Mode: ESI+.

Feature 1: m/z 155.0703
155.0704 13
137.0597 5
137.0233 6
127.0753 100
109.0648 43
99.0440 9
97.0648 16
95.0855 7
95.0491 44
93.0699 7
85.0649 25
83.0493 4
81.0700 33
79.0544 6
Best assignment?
Level 3: related to the [M+H]+ ion of 4-hydroxyphenylacetic acid, O=C(O)Cc1ccc(O)cc1, with +H2 (+2.0157 Da). (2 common, 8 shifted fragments) So [M+H]+ of C8H10O3. Treat the relationship as a lead only. Eluted at 149 s.
Assigned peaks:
- 79.0544 = C6H7+ (C2H4O3 lost)
- 81.0700 = C6H9+ (C2H2O3 lost)
- 83.0493 = C5H7O+ (C3H4O2 lost)
- 85.0649 = C5H9O+ (C3H2O2 lost)
- 93.0699 = C7H9+ (CH2O3 lost)
- 95.0491 = C6H7O+ (C2H4O2 lost)
- 97.0648 = C6H9O+ (C2H2O2 lost)
- 109.0648 = C7H9O+ (CH2O2 lost)
- 155.0704 = precursor

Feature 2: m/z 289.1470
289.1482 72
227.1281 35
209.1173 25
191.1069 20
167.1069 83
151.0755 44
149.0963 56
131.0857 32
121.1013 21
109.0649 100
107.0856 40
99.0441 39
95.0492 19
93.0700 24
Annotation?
Level 4: C14H25O4S+. Eluted at 114 s.
Assigned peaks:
- 93.0700 = C7H9+
- 95.0492 = C6H7O+
- 99.0441 = C5H7O2+
- 107.0856 = C8H11+
- 109.0649 = C7H9O+
- 131.0857 = C10H11+
- 151.0755 = C9H11O2+
- 191.1069 = C12H15O2+ (C2H10O2S lost)
- 209.1173 = C12H17O3+ (C2H8OS lost)
- 227.1281 = C12H19O4+ (C2H6S lost)
- 289.1482 = precursor

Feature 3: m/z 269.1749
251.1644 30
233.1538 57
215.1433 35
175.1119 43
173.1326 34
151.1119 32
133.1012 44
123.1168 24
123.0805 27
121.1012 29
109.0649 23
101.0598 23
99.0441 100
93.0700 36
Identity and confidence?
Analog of 7-methylidene-10-oxo-4-propan-2-ylundec-5-enoic acid (C=C(C=CC(CCC(=O)O)C(C)C)CCC(C)=O); mass difference +15.9949, +O. (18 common, 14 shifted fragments) That gives C15H24O4 ([M+H]+). The formula is firmer than the structure. Eluted at 400 s.
Assigned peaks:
- 93.0700 = C7H9+
- 99.0441 = C5H7O2+
- 101.0598 = C5H9O2+
- 109.0649 = C7H9O+
- 151.1119 = C10H15O+
- 173.1326 = C13H17+ (C2H8O4 lost)
- 175.1119 = C12H15O+ (C3H10O3 lost)
- 215.1433 = C15H19O+ (3 H2O lost)
- 233.1538 = C15H21O2+ (2 H2O lost)
- 251.1644 = C15H23O3+ (H2O lost)

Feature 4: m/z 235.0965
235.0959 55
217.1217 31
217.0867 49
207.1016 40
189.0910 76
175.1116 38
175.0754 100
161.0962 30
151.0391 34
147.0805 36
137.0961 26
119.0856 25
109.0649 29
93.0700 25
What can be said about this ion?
Ion formula C13H15O4+; adduct and structure open. (p = 0.99). Eluted at 232 s.
Assigned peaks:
- 93.0700 = C7H9+
- 109.0649 = C7H9O+
- 119.0856 = C9H11+
- 147.0805 = C10H11O+ (C3H4O3 lost)
- 151.0391 = C8H7O3+ (C5H8O lost)
- 161.0962 = C11H13O+ (C2H2O3 lost)
- 175.0754 = C11H11O2+ (C2H4O2 lost)
- 189.0910 = C12H13O2+ (CH2O2 lost)
- 207.1016 = C12H15O3+ (CO lost)
- 217.0867 = C13H13O3+ (H2O lost)
- 235.0959 = precursor

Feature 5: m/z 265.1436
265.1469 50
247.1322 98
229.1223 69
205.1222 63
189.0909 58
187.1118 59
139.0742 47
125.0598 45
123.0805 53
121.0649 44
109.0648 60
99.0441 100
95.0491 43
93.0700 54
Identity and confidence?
Unknown. Eluted at 53 s.

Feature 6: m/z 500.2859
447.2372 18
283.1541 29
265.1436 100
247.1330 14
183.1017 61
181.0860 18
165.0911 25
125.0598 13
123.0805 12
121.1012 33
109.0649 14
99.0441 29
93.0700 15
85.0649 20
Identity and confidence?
Likely formula C25H38O9 ([M+NH4]+, ion C25H42NO9+). (p = 0.91). Eluted at 422 s.
Assigned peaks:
- 85.0649 = C5H9O+
- 93.0700 = C7H9+
- 99.0441 = C5H7O2+
- 109.0649 = C7H9O+
- 181.0860 = C10H13O3+
- 183.1017 = C10H15O3+
- 247.1330 = C15H19O3+
- 265.1436 = C15H21O4+
- 283.1541 = C15H23O5+
- 447.2372 = C25H35O7+ (2 H2O + NH3 lost)

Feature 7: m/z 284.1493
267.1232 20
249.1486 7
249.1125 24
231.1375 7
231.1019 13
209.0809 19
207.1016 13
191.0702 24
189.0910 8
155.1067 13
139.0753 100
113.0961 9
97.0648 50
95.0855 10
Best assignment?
Likely formula C14H18O5 ([M+NH4]+, ion C14H22NO5+). (p = 0.99). Eluted at 321 s.
Assigned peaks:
- 95.0855 = C7H11+
- 97.0648 = C6H9O+
- 113.0961 = C7H13O+
- 155.1067 = C9H15O2+
- 189.0910 = C12H13O2+ (C2H9NO3 lost)
- 191.0702 = C11H11O3+ (C3H11NO2 lost)
- 207.1016 = C12H15O3+ (C2H7NO2 lost)
- 209.0809 = C11H13O4+ (C3H9NO lost)
- 231.1019 = C14H15O3+ (2 H2O + NH3 lost)
- 249.1125 = C14H17O4+ (H2O + NH3 lost)
- 267.1232 = C14H19O5+ (NH3 lost)

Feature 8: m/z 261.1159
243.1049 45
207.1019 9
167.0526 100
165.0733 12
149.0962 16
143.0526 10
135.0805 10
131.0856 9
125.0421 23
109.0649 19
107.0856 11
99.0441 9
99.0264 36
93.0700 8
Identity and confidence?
Tentative composition C12H21O4S+. (p = 0.72). Eluted at 150 s.
Assigned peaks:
- 93.0700 = C7H9+
- 99.0264 = C5H7S+
- 99.0441 = C5H7O2+
- 107.0856 = C8H11+
- 109.0649 = C7H9O+
- 125.0421 = C7H9S+
- 131.0856 = C10H11+
- 143.0526 = C7H11OS+
- 165.0733 = C10H13S+ (C2H8O4 lost)
- 167.0526 = C9H11OS+ (C3H10O3 lost)
- 207.1019 = C12H15O3+ (H6OS lost)
- 243.1049 = C12H19O3S+ (H2O lost)

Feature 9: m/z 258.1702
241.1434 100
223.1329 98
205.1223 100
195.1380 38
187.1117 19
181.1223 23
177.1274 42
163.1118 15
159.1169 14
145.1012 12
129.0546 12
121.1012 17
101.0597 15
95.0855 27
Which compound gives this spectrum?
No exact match. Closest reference: Isolactarorufin, CC1(C)CC2C(C1)C(C)(O)C13CC1(COC3=O)C2O ([M+NH4]+ 284.1856), shifted by -26.0157 (-C2H2). 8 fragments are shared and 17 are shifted. Ion C13H24NO4+, neutral C13H20O4. The scaffold is a hypothesis. Eluted at 355 s.
Assigned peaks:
- 95.0855 = C7H11+
- 159.1169 = C12H15+ (CH9NO4 lost)
- 163.1118 = C11H15O+ (C2H9NO3 lost)
- 177.1274 = C12H17O+ (CH7NO3 lost)
- 187.1117 = C13H15O+ (H9NO3 lost)
- 195.1380 = C12H19O2+ (CH5NO2 lost)
- 205.1223 = C13H17O2+ (2 H2O + NH3 lost)
- 223.1329 = C13H19O3+ (H2O + NH3 lost)
- 241.1434 = C13H21O4+ (NH3 lost)

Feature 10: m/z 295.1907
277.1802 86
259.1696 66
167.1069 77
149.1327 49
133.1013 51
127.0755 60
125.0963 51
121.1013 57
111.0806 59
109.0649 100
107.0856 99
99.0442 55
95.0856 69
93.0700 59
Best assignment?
Level 3: related to the [M+H]+ ion of 7-methylidene-10-oxo-4-propan-2-ylundec-5-enoic acid, C=C(C=CC(CCC(=O)O)C(C)C)CCC(C)=O, with +C2H2O (+42.0106 Da). 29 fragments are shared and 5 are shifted. That gives C17H26O4 ([M+H]+). The link is tentative. Eluted at 535 s.
Assigned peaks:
- 93.0700 = C7H9+
- 95.0856 = C7H11+
- 99.0442 = C5H7O2+
- 107.0856 = C8H11+
- 109.0649 = C7H9O+
- 111.0806 = C7H11O+
- 149.1327 = C11H17+
- 259.1696 = C17H23O2+ (2 H2O lost)
- 277.1802 = C17H25O3+ (H2O lost)

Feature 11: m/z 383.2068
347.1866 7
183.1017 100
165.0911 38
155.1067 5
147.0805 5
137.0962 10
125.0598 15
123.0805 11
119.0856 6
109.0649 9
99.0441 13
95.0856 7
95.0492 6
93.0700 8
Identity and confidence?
Tentative composition C20H31O7+. (p = 0.79). Eluted at 377 s.
Assigned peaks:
- 93.0700 = C7H9+
- 95.0492 = C6H7O+
- 95.0856 = C7H11+
- 99.0441 = C5H7O2+
- 109.0649 = C7H9O+
- 119.0856 = C9H11+
- 147.0805 = C10H11O+
- 155.1067 = C9H15O2+
- 183.1017 = C10H15O3+
- 347.1866 = C20H27O5+ (2 H2O lost)

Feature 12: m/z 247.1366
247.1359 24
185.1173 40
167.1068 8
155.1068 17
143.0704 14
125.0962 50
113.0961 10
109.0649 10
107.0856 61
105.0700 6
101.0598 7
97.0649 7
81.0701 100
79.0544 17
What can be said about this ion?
Ion C12H23O3S+; neutral C12H22O3S, RDBE 2; structure open. Eluted at 90 s.
Assigned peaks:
- 79.0544 = C6H7+
- 81.0701 = C6H9+
- 97.0649 = C6H9O+
- 101.0598 = C5H9O2+
- 105.0700 = C8H9+
- 107.0856 = C8H11+
- 109.0649 = C7H9O+
- 113.0961 = C7H13O+
- 143.0704 = C7H11O3+
- 155.1068 = C9H15O2+ (C3H8OS lost)
- 185.1173 = C10H17O3+ (C2H6S lost)
- 247.1359 = precursor

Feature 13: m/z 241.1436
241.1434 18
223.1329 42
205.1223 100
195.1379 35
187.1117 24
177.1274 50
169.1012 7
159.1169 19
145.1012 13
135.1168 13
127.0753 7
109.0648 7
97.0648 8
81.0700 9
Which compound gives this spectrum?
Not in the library, but it fragments like 5,8-Dihydroxy-3,5,8-trimethyl-4a,5,6,7,7a,8,9,9a-octahydroazuleno[6,5-b]furan-2(4H)-one (CC1=C2CC3C(CCC3(C)O)C(C)(O)CC2OC1=O) offset by -26.0157 = -C2H2. (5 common, 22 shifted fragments) Ion C13H21O4+, neutral C13H20O4. Treat the relationship as a lead only. Eluted at 363 s.
Assigned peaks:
- 81.0700 = C6H9+
- 97.0648 = C6H9O+
- 135.1168 = C10H15+
- 159.1169 = C12H15+ (CH6O4 lost)
- 169.1012 = C13H13+ (H8O4 lost)
- 177.1274 = C12H17O+ (CH2O2 + H2O lost)
- 187.1117 = C13H15O+ (3 H2O lost)
- 205.1223 = C13H17O2+ (2 H2O lost)
- 223.1329 = C13H19O3+ (H2O lost)
- 241.1434 = precursor

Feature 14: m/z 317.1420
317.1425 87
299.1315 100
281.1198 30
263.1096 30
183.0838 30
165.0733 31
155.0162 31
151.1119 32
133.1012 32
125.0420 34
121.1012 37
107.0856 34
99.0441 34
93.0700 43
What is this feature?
Formula only (level 4): ion C15H25O5S+; adduct uncertain. Eluted at 248 s.
Assigned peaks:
- 93.0700 = C7H9+
- 99.0441 = C5H7O2+
- 107.0856 = C8H11+
- 125.0420 = C7H9S+
- 151.1119 = C10H15O+
- 155.0162 = C7H7O2S+
- 165.0733 = C10H13S+
- 183.0838 = C10H15OS+
- 263.1096 = C15H19O2S+ (3 H2O lost)
- 299.1315 = C15H23O4S+ (H2O lost)
- 317.1425 = precursor

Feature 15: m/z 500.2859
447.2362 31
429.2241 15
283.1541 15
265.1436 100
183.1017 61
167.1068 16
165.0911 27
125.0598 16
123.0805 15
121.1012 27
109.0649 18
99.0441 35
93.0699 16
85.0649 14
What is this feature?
Likely formula C25H38O9 ([M+NH4]+, ion C25H42NO9+). (p = 0.91). Eluted at 445 s.
Assigned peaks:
- 85.0649 = C5H9O+
- 93.0699 = C7H9+
- 99.0441 = C5H7O2+
- 109.0649 = C7H9O+
- 183.1017 = C10H15O3+
- 265.1436 = C15H21O4+
- 283.1541 = C15H23O5+

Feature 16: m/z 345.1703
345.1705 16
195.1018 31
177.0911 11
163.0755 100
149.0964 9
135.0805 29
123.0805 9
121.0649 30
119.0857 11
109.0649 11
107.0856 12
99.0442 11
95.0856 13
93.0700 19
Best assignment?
Ion formula C20H25O5+; adduct and structure open. (p = 0.99). Eluted at 586 s.
Assigned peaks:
- 93.0700 = C7H9+
- 95.0856 = C7H11+
- 99.0442 = C5H7O2+
- 107.0856 = C8H11+
- 109.0649 = C7H9O+
- 119.0857 = C9H11+
- 163.0755 = C10H11O2+
- 177.0911 = C11H13O2+
- 195.1018 = C11H15O3+
- 345.1705 = precursor

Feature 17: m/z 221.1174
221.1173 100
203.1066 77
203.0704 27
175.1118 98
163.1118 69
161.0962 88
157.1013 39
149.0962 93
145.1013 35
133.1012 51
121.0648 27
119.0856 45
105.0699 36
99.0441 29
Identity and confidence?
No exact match. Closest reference: artemisinin, CC1CCC2C(C)C(=O)OC3OC4(C)CCC1C32OO4 ([M+H-H2O]+ 265.1434), shifted by -44.0262 (-C2H4O). 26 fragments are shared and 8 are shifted. That gives C13H17O3+. The formula is firmer than the structure. Eluted at 324 s.
Assigned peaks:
- 105.0699 = C8H9+
- 119.0856 = C9H11+
- 157.1013 = C12H13+ (CH2O2 + H2O lost)
- 161.0962 = C11H13O+ (C2H4O2 lost)
- 163.1118 = C11H15O+ (C2H2O2 lost)
- 175.1118 = C12H15O+ (CH2O2 lost)
- 203.1066 = C13H15O2+ (H2O lost)
- 221.1173 = precursor

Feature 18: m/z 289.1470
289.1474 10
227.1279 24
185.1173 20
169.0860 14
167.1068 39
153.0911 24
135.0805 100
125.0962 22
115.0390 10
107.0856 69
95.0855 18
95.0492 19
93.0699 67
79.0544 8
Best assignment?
The ion is best explained as C14H25O4S+. Eluted at 205 s.
Assigned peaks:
- 79.0544 = C6H7+
- 93.0699 = C7H9+
- 95.0492 = C6H7O+
- 95.0855 = C7H11+
- 107.0856 = C8H11+
- 115.0390 = C5H7O3+
- 169.0860 = C9H13O3+
- 185.1173 = C10H17O3+
- 227.1279 = C12H19O4+ (C2H6S lost)
- 289.1474 = precursor

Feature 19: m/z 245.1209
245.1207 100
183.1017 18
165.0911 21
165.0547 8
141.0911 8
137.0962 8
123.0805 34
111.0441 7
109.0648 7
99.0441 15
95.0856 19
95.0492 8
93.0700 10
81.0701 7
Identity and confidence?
The ion is best explained as C12H21O3S+. Eluted at 60 s.
Assigned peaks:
- 81.0701 = C6H9+
- 93.0700 = C7H9+
- 95.0492 = C6H7O+
- 95.0856 = C7H11+
- 99.0441 = C5H7O2+
- 109.0648 = C7H9O+
- 111.0441 = C6H7O2+
- 141.0911 = C8H13O2+
- 183.1017 = C10H15O3+ (C2H6S lost)
- 245.1207 = precursor

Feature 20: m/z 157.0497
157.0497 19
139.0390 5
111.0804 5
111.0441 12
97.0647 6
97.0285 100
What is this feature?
Ion formula C7H9O4+; adduct and structure open. (p = 1.00). Eluted at 114 s.
Assigned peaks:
- 97.0285 = C5H5O2+ (C2H4O2 lost)
- 111.0441 = C6H7O2+ (CH2O2 lost)
- 139.0390 = C7H7O3+ (H2O lost)
- 157.0497 = precursor

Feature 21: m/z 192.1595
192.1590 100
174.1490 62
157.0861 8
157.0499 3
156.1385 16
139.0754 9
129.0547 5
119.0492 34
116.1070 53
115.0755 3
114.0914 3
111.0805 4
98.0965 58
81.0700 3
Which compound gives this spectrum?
Likely formula C9H21NO3 ([M+H]+, ion C9H22NO3+). (p = 0.90). Eluted at 58 s.
Assigned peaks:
- 81.0700 = C6H9+
- 98.0965 = C6H12N+ (C3H10O3 lost)
- 111.0805 = C7H11O+ (C2H11NO2 lost)
- 114.0914 = C6H12NO+ (C3H10O2 lost)
- 115.0755 = C6H11O2+ (C3H11NO lost)
- 116.1070 = C6H14NO+ (C3H8O2 lost)
- 156.1385 = C9H18NO+ (2 H2O lost)
- 174.1490 = C9H20NO2+ (H2O lost)
- 192.1590 = precursor

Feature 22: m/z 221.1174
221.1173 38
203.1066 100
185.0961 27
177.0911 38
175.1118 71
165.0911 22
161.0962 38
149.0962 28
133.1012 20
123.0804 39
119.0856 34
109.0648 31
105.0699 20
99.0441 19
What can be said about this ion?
Level 3: related to the [M+H-H2O]+ ion of artemisinin, CC1CCC2C(C)C(=O)OC3OC4(C)CCC1C32OO4, with -C2H4O (-44.0262 Da). 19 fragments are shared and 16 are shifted. That gives C13H17O3+. Treat the relationship as a lead only. Eluted at 350 s.
Assigned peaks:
- 99.0441 = C5H7O2+
- 105.0699 = C8H9+
- 109.0648 = C7H9O+
- 119.0856 = C9H11+
- 161.0962 = C11H13O+ (C2H4O2 lost)
- 175.1118 = C12H15O+ (CH2O2 lost)
- 177.0911 = C11H13O2+ (C2H4O lost)
- 185.0961 = C13H13O+ (2 H2O lost)
- 203.1066 = C13H15O2+ (H2O lost)
- 221.1173 = precursor

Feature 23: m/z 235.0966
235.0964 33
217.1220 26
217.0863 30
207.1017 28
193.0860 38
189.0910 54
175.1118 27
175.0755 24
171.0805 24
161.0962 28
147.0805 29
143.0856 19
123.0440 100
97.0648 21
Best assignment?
Ion formula C13H15O4+; adduct and structure open. (p = 1.00). Eluted at 333 s.
Assigned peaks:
- 97.0648 = C6H9O+
- 123.0440 = C7H7O2+
- 143.0856 = C11H11+ (C2H4O4 lost)
- 147.0805 = C10H11O+ (C3H4O3 lost)
- 161.0962 = C11H13O+ (C2H2O3 lost)
- 171.0805 = C12H11O+ (CH2O2 + H2O lost)
- 175.0755 = C11H11O2+ (C2H4O2 lost)
- 189.0910 = C12H13O2+ (CH2O2 lost)
- 193.0860 = C11H13O3+ (C2H2O lost)
- 207.1017 = C12H15O3+ (CO lost)
- 217.0863 = C13H13O3+ (H2O lost)
- 235.0964 = precursor

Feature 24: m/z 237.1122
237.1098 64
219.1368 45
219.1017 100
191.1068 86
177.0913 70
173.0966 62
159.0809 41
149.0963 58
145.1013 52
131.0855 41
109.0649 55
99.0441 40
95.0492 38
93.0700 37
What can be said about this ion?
Level 3: related to the [M+H]+ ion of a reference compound, CC(C(=O)O)=C1CCC2(C)CCC(=O)C(C)C2C1=O, with -C2H4 (-28.0313 Da). (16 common, 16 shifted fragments) Formula C13H16O4, [M+H]+. Treat the relationship as a lead only. Eluted at 25 s.
Assigned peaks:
- 93.0700 = C7H9+
- 95.0492 = C6H7O+
- 109.0649 = C7H9O+
- 131.0855 = C10H11+
- 159.0809 = C11H11O+ (C2H6O3 lost)
- 173.0966 = C12H13O+ (CH2O2 + H2O lost)
- 177.0913 = C11H13O2+ (C2H4O2 lost)
- 191.1068 = C12H15O2+ (CH2O2 lost)
- 219.1017 = C13H15O3+ (H2O lost)
- 237.1098 = precursor

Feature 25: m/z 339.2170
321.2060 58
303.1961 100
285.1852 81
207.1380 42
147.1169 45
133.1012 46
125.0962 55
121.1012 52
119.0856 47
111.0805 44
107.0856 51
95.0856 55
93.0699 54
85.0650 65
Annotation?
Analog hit: FA 18:2;O3 | [M+H-H2O]+ | delta +27.9949 | +CO. 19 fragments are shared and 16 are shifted. That gives C19H31O5+. The scaffold is a hypothesis. Eluted at 577 s.
Assigned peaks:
- 93.0699 = C7H9+
- 95.0856 = C7H11+
- 107.0856 = C8H11+
- 111.0805 = C7H11O+
- 119.0856 = C9H11+
- 147.1169 = C11H15+
- 285.1852 = C19H25O2+ (3 H2O lost)
- 303.1961 = C19H27O3+ (2 H2O lost)
- 321.2060 = C19H29O4+ (H2O lost)

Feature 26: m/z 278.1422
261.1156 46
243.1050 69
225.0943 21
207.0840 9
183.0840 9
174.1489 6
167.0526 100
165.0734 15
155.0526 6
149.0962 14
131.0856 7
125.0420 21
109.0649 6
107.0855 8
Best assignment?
Ion formula C12H24NO4S+; adduct and structure open. (p = 1.00). Eluted at 267 s.
Assigned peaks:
- 107.0855 = C8H11+
- 109.0649 = C7H9O+
- 125.0420 = C7H9S+
- 131.0856 = C10H11+
- 165.0734 = C10H13S+
- 167.0526 = C9H11OS+
- 174.1489 = C9H20NO2+
- 183.0840 = C10H15OS+ (C2H9NO3 lost)
- 207.0840 = C12H15OS+ (H9NO3 lost)
- 225.0943 = C12H17O2S+ (2 H2O + NH3 lost)
- 243.1050 = C12H19O3S+ (H2O + NH3 lost)
- 261.1156 = C12H21O4S+ (NH3 lost)

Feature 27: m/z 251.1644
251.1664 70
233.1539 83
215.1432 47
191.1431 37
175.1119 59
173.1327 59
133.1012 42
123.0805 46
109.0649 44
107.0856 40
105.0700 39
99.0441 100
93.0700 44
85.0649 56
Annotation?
No annotation. Eluted at 555 s.

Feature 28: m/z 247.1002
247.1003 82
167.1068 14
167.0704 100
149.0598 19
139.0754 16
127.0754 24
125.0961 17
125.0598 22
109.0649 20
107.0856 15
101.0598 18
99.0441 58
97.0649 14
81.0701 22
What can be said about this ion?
Best formula C11H18O4S as [M+H]+; not identified further. Eluted at 57 s.
Assigned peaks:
- 81.0701 = C6H9+
- 97.0649 = C6H9O+
- 99.0441 = C5H7O2+
- 101.0598 = C5H9O2+
- 107.0856 = C8H11+
- 109.0649 = C7H9O+
- 149.0598 = C9H9O2+ (C2H10O2S lost)
- 167.0704 = C9H11O3+ (C2H8OS lost)
- 247.1003 = precursor

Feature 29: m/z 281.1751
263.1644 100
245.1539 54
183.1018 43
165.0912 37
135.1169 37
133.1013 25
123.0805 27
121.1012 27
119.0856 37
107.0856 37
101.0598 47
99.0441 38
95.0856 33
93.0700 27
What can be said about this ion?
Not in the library, but it fragments like 7-methylidene-10-oxo-4-propan-2-ylundec-5-enoic acid (C=C(C=CC(CCC(=O)O)C(C)C)CCC(C)=O) offset by +27.9949 = +CO. 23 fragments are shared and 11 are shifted. Ion C16H25O4+, neutral C16H24O4. Treat the relationship as a lead only. Eluted at 509 s.
Assigned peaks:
- 93.0700 = C7H9+
- 95.0856 = C7H11+
- 99.0441 = C5H7O2+
- 101.0598 = C5H9O2+
- 107.0856 = C8H11+
- 119.0856 = C9H11+
- 135.1169 = C10H15+
- 245.1539 = C16H21O2+ (2 H2O lost)
- 263.1644 = C16H23O3+ (H2O lost)

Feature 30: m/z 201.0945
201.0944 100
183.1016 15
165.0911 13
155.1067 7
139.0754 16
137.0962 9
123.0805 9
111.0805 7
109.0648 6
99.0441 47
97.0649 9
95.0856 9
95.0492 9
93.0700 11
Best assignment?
Ion formula C10H17O2S+; adduct and structure open. (p = 0.97). Eluted at 58 s.
Assigned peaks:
- 93.0700 = C7H9+
- 95.0492 = C6H7O+
- 95.0856 = C7H11+
- 97.0649 = C6H9O+
- 99.0441 = C5H7O2+
- 109.0648 = C7H9O+ (C3H8OS lost)
- 111.0805 = C7H11O+ (C3H6OS lost)
- 155.1067 = C9H15O2+ (CH2S lost)
- 201.0944 = precursor

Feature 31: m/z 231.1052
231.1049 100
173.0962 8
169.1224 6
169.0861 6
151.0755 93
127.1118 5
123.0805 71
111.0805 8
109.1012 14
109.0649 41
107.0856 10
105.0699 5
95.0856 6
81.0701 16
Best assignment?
Level 4: C11H19O3S+. Eluted at 55 s.
Assigned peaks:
- 81.0701 = C6H9+
- 95.0856 = C7H11+
- 105.0699 = C8H9+
- 107.0856 = C8H11+
- 109.0649 = C7H9O+
- 109.1012 = C8H13+
- 111.0805 = C7H11O+
- 127.1118 = C8H15O+
- 151.0755 = C9H11O2+ (C2H8OS lost)
- 169.0861 = C9H13O3+ (C2H6S lost)
- 169.1224 = C10H17O2+ (CH2OS lost)
- 231.1049 = precursor

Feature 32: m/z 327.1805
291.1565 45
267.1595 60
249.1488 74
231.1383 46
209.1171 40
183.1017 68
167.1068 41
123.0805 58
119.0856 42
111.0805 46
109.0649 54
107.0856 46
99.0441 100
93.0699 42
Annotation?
Ion formula C17H27O6+; adduct and structure open. (p = 0.94). Eluted at 412 s.
Assigned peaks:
- 93.0699 = C7H9+
- 99.0441 = C5H7O2+
- 107.0856 = C8H11+
- 109.0649 = C7H9O+
- 111.0805 = C7H11O+
- 119.0856 = C9H11+
- 183.1017 = C10H15O3+
- 209.1171 = C12H17O3+
- 231.1383 = C15H19O2+ (C2H8O4 lost)
- 249.1488 = C15H21O3+ (C2H6O3 lost)
- 267.1595 = C15H23O4+ (C2H4O2 lost)

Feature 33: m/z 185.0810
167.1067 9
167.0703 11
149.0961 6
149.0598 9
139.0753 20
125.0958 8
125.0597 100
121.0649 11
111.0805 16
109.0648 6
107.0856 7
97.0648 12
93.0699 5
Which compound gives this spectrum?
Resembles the [M+H]+ spectrum of Hydroxyphenyllactic acid (O=C(O)C(O)Cc1ccc(O)cc1, m/z 183.0652); the precursor differs by +H2. (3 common, 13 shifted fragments) Likely C9H12O4, observed as [M+H]+. The link is tentative. Eluted at 157 s.
Assigned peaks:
- 93.0699 = C7H9+ (C2H4O4 lost)
- 97.0648 = C6H9O+ (C3H4O3 lost)
- 109.0648 = C7H9O+ (C2H4O3 lost)
- 111.0805 = C7H11O+ (C2H2O3 lost)
- 149.0598 = C9H9O2+ (2 H2O lost)
- 167.0703 = C9H11O3+ (H2O lost)

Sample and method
Source given for the study: environmental samples
MS platform: Q Exactive
Study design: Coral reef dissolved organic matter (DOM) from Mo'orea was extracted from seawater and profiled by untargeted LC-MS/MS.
Material: seawater DOM (PPL extract)
Method: Q Exactive LC-MS/MS, PPL extract
Setting: coral reef, Mo'orea
Project: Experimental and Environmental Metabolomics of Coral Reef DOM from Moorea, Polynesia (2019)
